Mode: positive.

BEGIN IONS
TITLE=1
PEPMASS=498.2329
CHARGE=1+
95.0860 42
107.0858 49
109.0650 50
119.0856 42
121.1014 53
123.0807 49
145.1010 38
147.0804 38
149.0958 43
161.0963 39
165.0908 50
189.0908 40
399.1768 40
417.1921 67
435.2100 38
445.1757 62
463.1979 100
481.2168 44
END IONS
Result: The ion is C24H36NO10+. RT 7.0 min.
Peaks: 95.0860 = C7H11+; 107.0858 = C8H11+; 109.0650 = C7H9O+; 119.0856 = C9H11+; 147.0804 = C10H11O+; 165.0908 = C10H13O2+; 189.0908 = C12H13O2+; 417.1921 = C23H29O7+ loss of CH7NO3; 435.2100 = C19H33NO10+•; 463.1979 = C24H31O9+ loss of H2O + NH3

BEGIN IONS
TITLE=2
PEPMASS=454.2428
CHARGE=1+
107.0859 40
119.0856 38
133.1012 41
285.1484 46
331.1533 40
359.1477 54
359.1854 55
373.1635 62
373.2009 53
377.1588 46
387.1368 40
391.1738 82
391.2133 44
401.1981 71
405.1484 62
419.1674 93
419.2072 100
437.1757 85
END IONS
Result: Likely formula C23H32O8 ([M+NH4]+, ion C23H36NO8+). RT 7.3 min.
Peaks: 107.0859 = C8H11+; 119.0856 = C9H11+; 359.1854 = C21H27O5+ loss of C2H9NO3; 373.2009 = C22H29O5+ loss of CH7NO3; 377.1588 = C20H25O7+ loss of C3H11NO; 391.2133 = C22H31O6+ loss of CH5NO2; 401.1981 = C23H29O6+ loss of 2 H2O + NH3; 419.2072 = C23H31O7+ loss of H2O + NH3

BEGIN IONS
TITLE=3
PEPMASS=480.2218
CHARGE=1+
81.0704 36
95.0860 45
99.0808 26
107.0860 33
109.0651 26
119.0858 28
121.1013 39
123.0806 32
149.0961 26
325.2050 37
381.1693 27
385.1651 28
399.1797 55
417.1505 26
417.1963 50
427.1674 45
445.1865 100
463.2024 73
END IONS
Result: The ion is C24H34NO9+. RT 6.5 min.
Peaks: 81.0704 = C6H9+; 95.0860 = C7H11+; 99.0808 = C6H11O+; 107.0860 = C8H11+; 109.0651 = C7H9O+; 119.0858 = C9H11+; 325.2050 = C21H27NO2+•; 381.1693 = C23H25O5+ loss of CH9NO4; 385.1651 = C22H25O6+ loss of C2H9NO3; 399.1797 = C23H27O6+ loss of CH7NO3; 445.1865 = C24H29O8+ loss of H2O + NH3

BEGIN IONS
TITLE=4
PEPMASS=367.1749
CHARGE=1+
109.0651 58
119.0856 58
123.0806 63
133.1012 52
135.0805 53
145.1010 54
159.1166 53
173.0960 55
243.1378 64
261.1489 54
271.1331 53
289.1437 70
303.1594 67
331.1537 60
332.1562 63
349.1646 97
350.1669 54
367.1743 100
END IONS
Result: Likely formula C19H26O7 ([M+H]+, ion C19H27O7+). RT 6.4 min.
Peaks: 109.0651 = C7H9O+; 119.0856 = C9H11+; 243.1378 = C16H19O2+; 261.1489 = C16H21O3+; 271.1331 = C17H19O3+ loss of C2H8O4; 289.1437 = C17H21O4+ loss of C2H6O3; 303.1594 = C18H23O4+ loss of CH2O2 + H2O; 331.1537 = C19H23O5+ loss of 2 H2O; 349.1646 = C19H25O6+ loss of H2O; 367.1743 = C19H27O7+ precursor

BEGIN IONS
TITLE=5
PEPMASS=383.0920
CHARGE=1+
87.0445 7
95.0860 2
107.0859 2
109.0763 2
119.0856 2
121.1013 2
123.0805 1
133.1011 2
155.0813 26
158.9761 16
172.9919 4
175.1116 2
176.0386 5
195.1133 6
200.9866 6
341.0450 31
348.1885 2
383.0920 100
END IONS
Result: Likely formula C18H20Cl2N2O3 ([M+H]+, ion C18H21Cl2N2O3+). RT 7.9 min.
Peaks: 87.0445 = C4H7O2+; 95.0860 = C7H11+; 107.0859 = C8H11+; 109.0763 = C6H9N2+; 119.0856 = C9H11+; 155.0813 = C7H11N2O2+; 158.9761 = C7H5Cl2+; 172.9919 = C8H7Cl2+; 175.1116 = C12H15O+; 176.0386 = C11H9Cl+•; 195.1133 = C10H15N2O2+; 200.9866 = C9H7Cl2O+; 341.0450 = C15H15Cl2N2O3+ loss of C3H6; 383.0920 = C18H21Cl2N2O3+ precursor

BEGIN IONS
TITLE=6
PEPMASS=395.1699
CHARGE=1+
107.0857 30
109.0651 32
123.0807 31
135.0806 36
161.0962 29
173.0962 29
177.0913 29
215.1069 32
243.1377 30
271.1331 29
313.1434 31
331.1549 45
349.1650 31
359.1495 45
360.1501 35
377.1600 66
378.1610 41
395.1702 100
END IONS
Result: The ion is C20H27O8+. RT 5.3 min.
Peaks: 107.0857 = C8H11+; 109.0651 = C7H9O+; 177.0913 = C11H13O2+; 215.1069 = C14H15O2+; 243.1377 = C16H19O2+; 271.1331 = C17H19O3+; 313.1434 = C19H21O4+ loss of CH6O4; 331.1549 = C19H23O5+ loss of CH2O2 + H2O; 349.1650 = C19H25O6+ loss of CH2O2; 359.1495 = C20H23O6+ loss of 2 H2O; 377.1600 = C20H25O7+ loss of H2O; 395.1702 = C20H27O8+ precursor

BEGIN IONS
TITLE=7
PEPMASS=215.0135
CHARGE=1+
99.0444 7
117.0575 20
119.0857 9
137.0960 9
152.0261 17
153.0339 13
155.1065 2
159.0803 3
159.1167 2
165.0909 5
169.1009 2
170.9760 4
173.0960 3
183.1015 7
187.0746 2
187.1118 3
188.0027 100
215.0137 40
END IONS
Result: Likely formula C9H8Cl2N2 ([M+H]+, ion C9H9Cl2N2+). Class: Benzene and substituted derivatives. RT 6.8 min.
Peaks: 117.0575 = C8H7N+•; 152.0261 = C8H7ClN+ loss of CH2ClN; 153.0339 = C8H8ClN+•; 188.0027 = C8H8Cl2N+ loss of HCN; 215.0137 = C9H9Cl2N2+ precursor

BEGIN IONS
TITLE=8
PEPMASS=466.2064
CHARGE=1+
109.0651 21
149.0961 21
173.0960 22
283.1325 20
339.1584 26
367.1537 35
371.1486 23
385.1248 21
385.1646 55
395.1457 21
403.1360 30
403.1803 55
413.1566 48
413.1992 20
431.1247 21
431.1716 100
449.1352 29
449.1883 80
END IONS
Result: Likely formula C23H28O9 ([M+NH4]+, ion C23H32NO9+). RT 5.4 min.
Peaks: 109.0651 = C7H9O+; 283.1325 = C18H19O3+; 367.1537 = C22H23O5+ loss of CH9NO4; 371.1486 = C21H23O6+ loss of C2H9NO3; 385.1646 = C22H25O6+ loss of CH7NO3; 431.1716 = C23H27O8+ loss of H2O + NH3

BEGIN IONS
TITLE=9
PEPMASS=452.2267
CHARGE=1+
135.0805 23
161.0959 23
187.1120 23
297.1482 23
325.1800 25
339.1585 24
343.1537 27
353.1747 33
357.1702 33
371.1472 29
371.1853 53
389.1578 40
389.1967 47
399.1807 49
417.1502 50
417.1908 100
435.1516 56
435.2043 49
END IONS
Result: Likely formula C23H30O8 ([M+NH4]+, ion C23H34NO8+). RT 6.8 min.
Peaks: 325.1800 = C21H25O3+; 339.1585 = C21H23O4+; 343.1537 = C20H23O5+; 353.1747 = C22H25O4+ loss of CH9NO4; 357.1702 = C21H25O5+ loss of C2H9NO3; 371.1853 = C22H27O5+ loss of CH7NO3; 389.1967 = C22H29O6+ loss of CH5NO2; 399.1807 = C23H27O6+ loss of 2 H2O + NH3; 417.1908 = C23H29O7+ loss of H2O + NH3

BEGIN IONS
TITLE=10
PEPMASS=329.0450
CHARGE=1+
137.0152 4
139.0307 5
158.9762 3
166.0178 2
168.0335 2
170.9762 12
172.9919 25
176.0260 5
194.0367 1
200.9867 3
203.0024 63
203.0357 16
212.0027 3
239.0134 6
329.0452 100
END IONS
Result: Likely formula C14H14Cl2N2O3 ([M+H]+, ion C14H15Cl2N2O3+). Class: Benzene and substituted derivatives. RT 6.3 min.
Candidates for C14H14Cl2N2O3 [M+H]+, with the chance of each: COCC(=O)OC(Cn1ccnc1)c1ccc(Cl)cc1Cl (in silico): 15%; COC(=O)COC(Cn1ccnc1)c1ccc(Cl)cc1Cl (in silico): 5%; something else: 80%
Peaks: 137.0152 = C8H6Cl+; 139.0307 = C8H8Cl+; 158.9762 = C7H5Cl2+; 170.9762 = C8H5Cl2+; 172.9919 = C8H7Cl2+; 176.0260 = C10H7ClN+; 200.9867 = C9H7Cl2O+; 203.0024 = C9H9Cl2O+; 212.0027 = C10H8Cl2N+; 239.0134 = C11H9Cl2N2+ loss of C3H6O3; 329.0452 = C14H15Cl2N2O3+ precursor

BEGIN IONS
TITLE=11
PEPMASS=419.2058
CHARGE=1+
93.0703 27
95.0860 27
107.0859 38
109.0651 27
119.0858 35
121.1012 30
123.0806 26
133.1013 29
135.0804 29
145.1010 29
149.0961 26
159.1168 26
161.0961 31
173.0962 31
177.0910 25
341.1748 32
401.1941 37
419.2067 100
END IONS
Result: The ion is C23H31O7+. RT 7.9 min.
Peaks: 93.0703 = C7H9+; 95.0860 = C7H11+; 107.0859 = C8H11+; 109.0651 = C7H9O+; 119.0858 = C9H11+; 177.0910 = C11H13O2+; 341.1748 = C21H25O4+ loss of C2H6O3; 419.2067 = C23H31O7+ precursor

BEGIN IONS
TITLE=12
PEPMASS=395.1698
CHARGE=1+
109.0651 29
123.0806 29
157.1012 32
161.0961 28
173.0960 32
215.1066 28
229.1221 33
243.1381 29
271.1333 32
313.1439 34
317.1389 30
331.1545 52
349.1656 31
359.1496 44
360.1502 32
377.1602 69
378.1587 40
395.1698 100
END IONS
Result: The ion is C20H27O8+. RT 5.6 min.
Peaks: 109.0651 = C7H9O+; 215.1066 = C14H15O2+; 229.1221 = C15H17O2+; 243.1381 = C16H19O2+; 271.1333 = C17H19O3+; 313.1439 = C19H21O4+ loss of CH6O4; 317.1389 = C18H21O5+ loss of C2H6O3; 331.1545 = C19H23O5+ loss of CH2O2 + H2O; 349.1656 = C19H25O6+ loss of CH2O2; 359.1496 = C20H23O6+ loss of 2 H2O; 377.1602 = C20H25O7+ loss of H2O; 395.1698 = C20H27O8+ precursor

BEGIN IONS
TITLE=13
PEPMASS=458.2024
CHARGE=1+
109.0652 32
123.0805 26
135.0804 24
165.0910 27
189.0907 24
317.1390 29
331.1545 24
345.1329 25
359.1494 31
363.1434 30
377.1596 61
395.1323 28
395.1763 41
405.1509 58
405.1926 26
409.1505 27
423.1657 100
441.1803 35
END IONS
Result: Likely formula C21H28O10 ([M+NH4]+, ion C21H32NO10+). RT 5.5 min.
Peaks: 109.0652 = C7H9O+; 165.0910 = C10H13O2+; 189.0907 = C12H13O2+; 317.1390 = C18H21O5+; 331.1545 = C19H23O5+; 345.1329 = C19H21O6+; 359.1494 = C20H23O6+ loss of CH9NO4; 363.1434 = C19H23O7+ loss of C2H9NO3; 377.1596 = C20H25O7+ loss of CH7NO3; 409.1505 = C20H25O9+ loss of CH7NO; 423.1657 = C21H27O9+ loss of H2O + NH3

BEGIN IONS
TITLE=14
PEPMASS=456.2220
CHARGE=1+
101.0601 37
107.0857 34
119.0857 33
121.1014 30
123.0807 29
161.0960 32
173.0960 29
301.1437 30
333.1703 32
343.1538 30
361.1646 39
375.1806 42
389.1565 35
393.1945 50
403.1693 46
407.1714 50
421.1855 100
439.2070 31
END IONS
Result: Likely formula C22H30O9 ([M+NH4]+, ion C22H34NO9+). RT 7.3 min.
Peaks: 101.0601 = C5H9O2+; 107.0857 = C8H11+; 119.0857 = C9H11+; 333.1703 = C19H25O5+; 343.1538 = C20H23O5+; 361.1646 = C20H25O6+ loss of C2H9NO3; 375.1806 = C21H27O6+ loss of CH7NO3; 407.1714 = C21H27O8+ loss of CH7NO; 421.1855 = C22H29O8+ loss of H2O + NH3

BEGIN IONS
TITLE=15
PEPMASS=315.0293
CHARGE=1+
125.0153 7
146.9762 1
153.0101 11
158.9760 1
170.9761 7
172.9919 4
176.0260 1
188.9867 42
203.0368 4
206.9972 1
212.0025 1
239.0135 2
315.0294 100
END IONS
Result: Likely formula C13H12Cl2N2O3 ([M+H]+, ion C13H13Cl2N2O3+). Class: Benzene and substituted derivatives. RT 5.3 min.
Candidates for C13H12Cl2N2O3 [M+H]+, with the chance of each: O=C(CO)OC(Cn1ccnc1)c1ccc(Cl)cc1Cl (in silico): 17%; 2-[1-(2,4-dichlorophenyl)-2-imidazol-1-ylethoxy]acetic acid, O=C(O)COC(Cn1ccnc1)c1ccc(Cl)cc1Cl: 8%; something else: 75%
Peaks: 125.0153 = C7H6Cl+; 153.0101 = C8H6ClO+; 170.9761 = C8H5Cl2+; 172.9919 = C8H7Cl2+; 188.9867 = C8H7Cl2O+; 203.0368 = C11H8ClN2+; 239.0135 = C11H9Cl2N2+ loss of C2H4O3; 315.0294 = C13H13Cl2N2O3+ precursor

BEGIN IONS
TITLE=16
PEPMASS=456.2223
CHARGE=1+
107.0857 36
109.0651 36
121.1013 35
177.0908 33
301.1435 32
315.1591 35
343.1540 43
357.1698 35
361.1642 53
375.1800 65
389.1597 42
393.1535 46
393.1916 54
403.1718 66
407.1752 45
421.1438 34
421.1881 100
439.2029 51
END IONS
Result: Likely formula C22H30O9 ([M+NH4]+, ion C22H34NO9+). RT 6.9 min.
Peaks: 107.0857 = C8H11+; 109.0651 = C7H9O+; 177.0908 = C11H13O2+; 315.1591 = C19H23O4+; 343.1540 = C20H23O5+; 357.1698 = C21H25O5+ loss of CH9NO4; 361.1642 = C20H25O6+ loss of C2H9NO3; 375.1800 = C21H27O6+ loss of CH7NO3; 389.1597 = C21H25O7+ loss of CH9NO2; 393.1916 = C21H29O7+ loss of CH5NO2; 421.1881 = C22H29O8+ loss of H2O + NH3

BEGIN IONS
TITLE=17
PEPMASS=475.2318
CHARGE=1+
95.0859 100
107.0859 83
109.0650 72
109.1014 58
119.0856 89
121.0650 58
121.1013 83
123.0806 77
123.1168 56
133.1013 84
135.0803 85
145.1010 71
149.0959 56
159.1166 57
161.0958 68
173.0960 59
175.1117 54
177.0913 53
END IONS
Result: The ion is C26H35O8+. RT 8.5 min.
Peaks: 95.0859 = C7H11+; 107.0859 = C8H11+; 109.0650 = C7H9O+; 109.1014 = C8H13+; 119.0856 = C9H11+; 121.0650 = C8H9O+; 123.1168 = C9H15+; 175.1117 = C12H15O+; 177.0913 = C11H13O2+

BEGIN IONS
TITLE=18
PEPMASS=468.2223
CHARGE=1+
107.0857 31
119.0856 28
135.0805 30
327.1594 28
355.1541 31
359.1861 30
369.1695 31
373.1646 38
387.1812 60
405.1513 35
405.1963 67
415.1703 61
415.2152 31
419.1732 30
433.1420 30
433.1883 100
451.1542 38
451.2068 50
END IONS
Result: Likely formula C23H30O9 ([M+NH4]+, ion C23H34NO9+). RT 6.6 min.
Peaks: 107.0857 = C8H11+; 119.0856 = C9H11+; 327.1594 = C20H23O4+; 355.1541 = C21H23O5+; 359.1861 = C21H27O5+; 369.1695 = C22H25O5+ loss of CH9NO4; 373.1646 = C21H25O6+ loss of C2H9NO3; 387.1812 = C22H27O6+ loss of CH7NO3; 433.1883 = C23H29O8+ loss of H2O + NH3

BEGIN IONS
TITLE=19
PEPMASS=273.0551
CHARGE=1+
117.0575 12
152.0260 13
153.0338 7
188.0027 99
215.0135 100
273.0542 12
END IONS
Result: Best ion formula, uncertain: C12H15Cl2N2O+. RT 6.9 min.
Peaks: 117.0575 = C8H7N+•; 152.0260 = C8H7ClN+; 188.0027 = C8H8Cl2N+ loss of C4H7NO; 215.0135 = C9H9Cl2N2+ loss of C3H6O; 273.0542 = C12H15Cl2N2O+ precursor

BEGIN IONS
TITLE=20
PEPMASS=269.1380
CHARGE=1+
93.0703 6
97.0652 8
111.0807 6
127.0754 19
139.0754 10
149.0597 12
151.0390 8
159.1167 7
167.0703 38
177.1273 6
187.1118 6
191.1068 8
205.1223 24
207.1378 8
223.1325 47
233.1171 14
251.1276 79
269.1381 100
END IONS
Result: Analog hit: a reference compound | CC(C(=O)O)=C1CCC2(C)CCC(O)C(C)C2C1=O | [M+H]+ | delta +1.9793 | +O -CH2. (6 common, 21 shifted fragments) Formula C14H20O5, [M+H]+. The formula is firmer than the structure. RT 5.5 min.
Peaks: 93.0703 = C7H9+; 97.0652 = C6H9O+; 111.0807 = C7H11O+; 127.0754 = C7H11O2+; 139.0754 = C8H11O2+; 149.0597 = C9H9O2+; 177.1273 = C12H17O+ loss of C2H4O4; 191.1068 = C12H15O2+ loss of C2H6O3; 205.1223 = C13H17O2+ loss of CH2O2 + H2O; 207.1378 = C13H19O2+ loss of CH2O3; 223.1325 = C13H19O3+ loss of CH2O2; 233.1171 = C14H17O3+ loss of 2 H2O; 251.1276 = C14H19O4+ loss of H2O; 269.1381 = C14H21O5+ precursor

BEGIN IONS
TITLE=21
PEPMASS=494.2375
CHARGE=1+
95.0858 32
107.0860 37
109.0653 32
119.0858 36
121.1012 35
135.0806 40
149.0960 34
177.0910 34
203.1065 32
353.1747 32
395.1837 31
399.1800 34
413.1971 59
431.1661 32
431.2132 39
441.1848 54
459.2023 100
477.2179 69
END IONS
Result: Likely formula C25H32O9 ([M+NH4]+, ion C25H36NO9+). RT 7.1 min.
Peaks: 95.0858 = C7H11+; 107.0860 = C8H11+; 109.0653 = C7H9O+; 119.0858 = C9H11+; 177.0910 = C11H13O2+; 203.1065 = C13H15O2+; 353.1747 = C22H25O4+; 399.1800 = C23H27O6+ loss of C2H9NO3; 413.1971 = C24H29O6+ loss of CH7NO3; 459.2023 = C25H31O8+ loss of H2O + NH3

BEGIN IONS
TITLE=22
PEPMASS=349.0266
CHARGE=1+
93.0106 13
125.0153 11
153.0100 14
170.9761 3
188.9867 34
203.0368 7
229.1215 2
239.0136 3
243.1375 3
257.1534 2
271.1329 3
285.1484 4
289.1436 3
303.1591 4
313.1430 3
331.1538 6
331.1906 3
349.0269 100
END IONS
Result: Likely formula C14H15Cl3N2O2 ([M+H]+, ion C14H16Cl3N2O2+). RT 6.3 min.
Peaks: 93.0106 = C3H6ClO+; 125.0153 = C7H6Cl+; 153.0100 = C8H6ClO+; 170.9761 = C8H5Cl2+; 188.9867 = C8H7Cl2O+; 203.0368 = C11H8ClN2+; 239.0136 = C11H9Cl2N2+; 349.0269 = C14H16Cl3N2O2+ precursor

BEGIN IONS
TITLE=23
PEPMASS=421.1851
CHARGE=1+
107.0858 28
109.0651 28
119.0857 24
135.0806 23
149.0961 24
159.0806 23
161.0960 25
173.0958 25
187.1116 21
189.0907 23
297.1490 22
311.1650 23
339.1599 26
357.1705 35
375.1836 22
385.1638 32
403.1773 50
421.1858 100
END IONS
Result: The ion is C22H29O8+. RT 5.7 min.
Peaks: 107.0858 = C8H11+; 109.0651 = C7H9O+; 119.0857 = C9H11+; 159.0806 = C11H11O+; 189.0907 = C12H13O2+; 297.1490 = C19H21O3+; 311.1650 = C20H23O3+; 339.1599 = C21H23O4+ loss of CH6O4; 357.1705 = C21H25O5+ loss of CH2O2 + H2O; 403.1773 = C22H27O7+ loss of H2O; 421.1858 = C22H29O8+ precursor

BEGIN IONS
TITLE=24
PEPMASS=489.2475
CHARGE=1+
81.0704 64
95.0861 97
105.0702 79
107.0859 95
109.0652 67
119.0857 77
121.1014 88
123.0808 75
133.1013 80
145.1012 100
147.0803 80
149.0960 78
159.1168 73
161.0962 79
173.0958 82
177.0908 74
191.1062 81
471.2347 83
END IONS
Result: The ion is C27H37O8+. RT 8.3 min.
Peaks: 81.0704 = C6H9+; 95.0861 = C7H11+; 105.0702 = C8H9+; 107.0859 = C8H11+; 109.0652 = C7H9O+; 119.0857 = C9H11+; 147.0803 = C10H11O+; 177.0908 = C11H13O2+; 191.1062 = C12H15O2+

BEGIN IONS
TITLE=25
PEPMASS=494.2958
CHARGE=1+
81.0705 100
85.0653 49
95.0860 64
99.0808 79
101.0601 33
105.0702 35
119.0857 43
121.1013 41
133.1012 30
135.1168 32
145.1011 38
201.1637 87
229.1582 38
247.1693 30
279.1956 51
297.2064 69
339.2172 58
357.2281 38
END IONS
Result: Likely formula C23H40O10 ([M+NH4]+, ion C23H44NO10+). RT 7.5 min.
Peaks: 81.0705 = C6H9+; 85.0653 = C5H9O+; 95.0860 = C7H11+; 99.0808 = C6H11O+; 101.0601 = C5H9O2+; 105.0702 = C8H9+; 119.0857 = C9H11+; 135.1168 = C10H15+; 201.1637 = C15H21+; 247.1693 = C16H23O2+; 297.2064 = C17H29O4+; 357.2281 = C19H33O6+

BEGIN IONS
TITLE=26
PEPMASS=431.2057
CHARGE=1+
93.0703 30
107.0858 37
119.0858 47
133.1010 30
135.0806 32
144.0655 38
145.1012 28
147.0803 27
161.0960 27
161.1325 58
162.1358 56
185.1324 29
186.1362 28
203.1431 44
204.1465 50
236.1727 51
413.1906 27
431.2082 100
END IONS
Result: The ion is C24H31O7+. RT 8.4 min.
Peaks: 93.0703 = C7H9+; 107.0858 = C8H11+; 119.0858 = C9H11+; 147.0803 = C10H11O+; 161.1325 = C12H17+; 185.1324 = C14H17+; 203.1431 = C14H19O+; 431.2082 = C24H31O7+ precursor

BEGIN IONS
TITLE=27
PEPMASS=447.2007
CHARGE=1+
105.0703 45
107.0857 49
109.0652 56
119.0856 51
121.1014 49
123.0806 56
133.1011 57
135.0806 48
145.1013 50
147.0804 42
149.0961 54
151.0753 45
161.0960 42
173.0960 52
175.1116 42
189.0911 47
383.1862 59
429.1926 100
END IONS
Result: Likely formula C24H30O8 ([M+H]+, ion C24H31O8+). RT 6.6 min.
Peaks: 105.0703 = C8H9+; 107.0857 = C8H11+; 109.0652 = C7H9O+; 119.0856 = C9H11+; 147.0804 = C10H11O+; 151.0753 = C9H11O2+; 175.1116 = C12H15O+; 189.0911 = C12H13O2+; 383.1862 = C23H27O5+ loss of CH2O2 + H2O; 429.1926 = C24H29O7+ loss of H2O

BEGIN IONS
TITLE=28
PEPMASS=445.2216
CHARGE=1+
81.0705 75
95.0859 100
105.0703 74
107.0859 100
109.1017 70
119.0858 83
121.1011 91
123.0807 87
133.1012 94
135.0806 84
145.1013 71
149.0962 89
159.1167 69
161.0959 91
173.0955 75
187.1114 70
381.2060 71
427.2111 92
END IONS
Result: The ion is C25H33O7+. RT 8.2 min.
Peaks: 81.0705 = C6H9+; 95.0859 = C7H11+; 105.0703 = C8H9+; 107.0859 = C8H11+; 109.1017 = C8H13+; 119.0858 = C9H11+; 381.2060 = C24H29O4+ loss of CH2O2 + H2O; 427.2111 = C25H31O6+ loss of H2O

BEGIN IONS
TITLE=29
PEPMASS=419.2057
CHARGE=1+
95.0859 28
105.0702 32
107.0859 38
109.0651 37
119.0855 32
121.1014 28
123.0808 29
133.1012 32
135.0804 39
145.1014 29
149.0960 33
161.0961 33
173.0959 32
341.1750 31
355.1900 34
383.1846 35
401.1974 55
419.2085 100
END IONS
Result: The ion is C23H31O7+. RT 7.1 min.
Peaks: 95.0859 = C7H11+; 105.0702 = C8H9+; 107.0859 = C8H11+; 109.0651 = C7H9O+; 119.0855 = C9H11+; 341.1750 = C21H25O4+ loss of C2H6O3; 355.1900 = C22H27O4+ loss of CH2O2 + H2O; 401.1974 = C23H29O6+ loss of H2O; 419.2085 = C23H31O7+ precursor

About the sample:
Source given for the study: environmental samples
Mass spectrometer: Q Exactive
Preparation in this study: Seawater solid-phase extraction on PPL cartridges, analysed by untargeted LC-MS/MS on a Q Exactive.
Material: coastal sea water DOM
Extract: PPL solid-phase extraction
Dataset: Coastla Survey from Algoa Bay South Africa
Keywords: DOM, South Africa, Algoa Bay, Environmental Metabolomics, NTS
